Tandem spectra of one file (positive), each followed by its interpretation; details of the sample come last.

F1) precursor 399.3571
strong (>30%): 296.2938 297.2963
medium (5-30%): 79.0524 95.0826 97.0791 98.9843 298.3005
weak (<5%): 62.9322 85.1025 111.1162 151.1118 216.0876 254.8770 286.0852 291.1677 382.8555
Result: Ion C23H47N2O3+, likely [M+H]+ of C23H46N2O3; structure open. Class: Carboxylic acids and derivatives. Elutes at 6.8 min.
Ranked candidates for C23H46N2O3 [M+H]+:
50% pendecamaine, CCCCCCCCCCCCCCCC(=O)NCCC[N+](C)(C)CC(=O)[O-]
50% other
Peak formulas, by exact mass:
111.1162 = C8H15+
151.1118 = C10H15O+
296.2938 = C19H38NO+

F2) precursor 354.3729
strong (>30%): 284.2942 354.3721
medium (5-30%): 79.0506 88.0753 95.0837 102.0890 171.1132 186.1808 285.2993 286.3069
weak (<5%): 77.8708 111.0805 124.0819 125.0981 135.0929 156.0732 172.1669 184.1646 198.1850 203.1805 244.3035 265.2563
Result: Ion C23H48NO+, likely [M+H]+ of C23H47NO; structure open. Class: Fatty Acyls. Elutes at 10.4 min.
Ranked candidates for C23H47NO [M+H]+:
9% amylamine-C18:0, CCCCCCCCCCCCCCCCCC(=O)NCCCCC
7% N-(3-methylbutyl)octadecanamide, CCCCCCCCCCCCCCCCCC(=O)NCCC(C)C
84% other
Peak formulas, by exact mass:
88.0753 = C4H10NO+
111.0805 = C7H11O+
198.1850 = C12H24NO+
284.2942 = C18H38NO+
354.3721 = C23H48NO+ precursor

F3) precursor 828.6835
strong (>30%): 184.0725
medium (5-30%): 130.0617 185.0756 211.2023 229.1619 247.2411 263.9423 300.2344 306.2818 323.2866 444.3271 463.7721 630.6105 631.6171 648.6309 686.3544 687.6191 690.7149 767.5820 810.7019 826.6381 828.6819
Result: ether phosphatidylcholine; PC O-40:2; C48H94NO7P; [M+H]+. Elutes at 12.7 min.
Peak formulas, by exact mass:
184.0725 = C5H15NO4P+
247.2411 = C18H31+
648.6309 = C42H82NO3+
828.6819 = C48H95NO7P+ precursor

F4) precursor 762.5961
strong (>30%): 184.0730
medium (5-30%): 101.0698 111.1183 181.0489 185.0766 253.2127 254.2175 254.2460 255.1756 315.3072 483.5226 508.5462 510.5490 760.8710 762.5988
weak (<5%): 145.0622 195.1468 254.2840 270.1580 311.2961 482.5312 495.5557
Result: Level 3: PC 34:0 | C42H84NO8P | [M+H]+. Only the total of carbons and double bonds is known. Elutes at 12.9 min.
Peak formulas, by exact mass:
181.0489 = C9H9O4+
184.0730 = C5H15NO4P+
254.2460 = C16H32NO+
254.2840 = C17H36N+
255.1756 = C18H23O+
311.2961 = C20H39O2+
482.5312 = C32H68NO+
508.5462 = C34H70NO+
762.5988 = C42H85NO8P+ precursor

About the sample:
Study organism: Pseudomonas aeruginosa group
Acquired on: maXis
Sample: setting: pH 7; material: sputum culture in artificial CF medium
Project: WinCF pH Experiments
MassIVE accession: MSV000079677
